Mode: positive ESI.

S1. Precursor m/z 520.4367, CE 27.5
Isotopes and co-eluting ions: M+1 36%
57.0707 | 34 / 71.0864 | 24
74.0972 | 1000 C4H12N+ / 97.0074 | 56
102.1283 | 25
What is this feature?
Formula only (level 4): ion C32H58NO4+; adduct uncertain. RT = 7.4 min

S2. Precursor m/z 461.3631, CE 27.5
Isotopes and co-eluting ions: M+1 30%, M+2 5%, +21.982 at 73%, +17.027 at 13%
57.0708 | 772 C4H9+ / 65.8946 | 40
65.8966 | 29 / 71.0863 | 899 C5H11+
85.1019 | 1000 C6H13+ / 99.1174 | 138 C7H15+
149.0236 | 441 C8H5O3+ / 167.0343 | 61 C8H7O4+
191.0705 | 67 C11H11O3+ / 209.0812 | 91 C11H13O4+
Identity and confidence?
Ion formula C29H49O4+; adduct and structure open. Class: Benzene and substituted derivatives. Confidence 1.00. RT = 7.7 min

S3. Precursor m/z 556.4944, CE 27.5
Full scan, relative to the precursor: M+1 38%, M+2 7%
57.0342 | 26 / 57.0708 | 133 C4H9+
67.0550 | 64 C5H7+ / 69.0706 | 99 C5H9+
71.0863 | 112 C5H11+ / 80.9486 | 138
81.0705 | 145 C6H9+ / 83.0862 | 124 C6H11+
85.1018 | 66 C6H13+ / 89.0603 | 174
90.9772 | 149 / 95.0862 | 170 C7H11+
97.0081 | 119 / 97.1017 | 90 C7H13+
107.0857 | 36 / 109.1016 | 105 C8H13+
111.1173 | 54 C8H15+ / 121.1016 | 83 C9H13+
123.1171 | 76 C9H15+ / 133.0861 | 160
135.1170 | 89 C10H15+ / 137.1327 | 65 C10H17+
149.1326 | 46 C11H17+ / 158.9644 | 249
163.1481 | 39 / 177.1130 | 30
198.9574 | 32 / 211.2061 | 53 C14H27O+
216.9230 | 559 / 219.2112 | 53 C16H27+
226.9518 | 462 / 229.9754 | 26
237.2213 | 82 C16H29O+ / 285.2429 | 1000 C17H33O3+
311.2584 | 876 C19H35O3+ / 521.4576 | 480 C33H61O4+ loss of H2O + NH3
Best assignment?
diacylglycerol; DG 14:0_16:1; C33H62O5; [M+NH4]+. Chain lengths come from the fragments; sn-positions and double-bond positions are open. RT = 10.5 min

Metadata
Sample origin: Homo sapiens
MS platform: Thermo Q Exactive Orbitrap
Study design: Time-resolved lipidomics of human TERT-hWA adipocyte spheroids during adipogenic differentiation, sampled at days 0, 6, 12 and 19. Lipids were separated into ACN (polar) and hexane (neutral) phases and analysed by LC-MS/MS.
Sample: time: day 12; strain: TERT-hWA; extract: hexane phase; material: Adipocyte spheroids; method: hexane phase; reversed phase C18; positive mode; treatment: adipogenic differentiation cocktail
Dataset: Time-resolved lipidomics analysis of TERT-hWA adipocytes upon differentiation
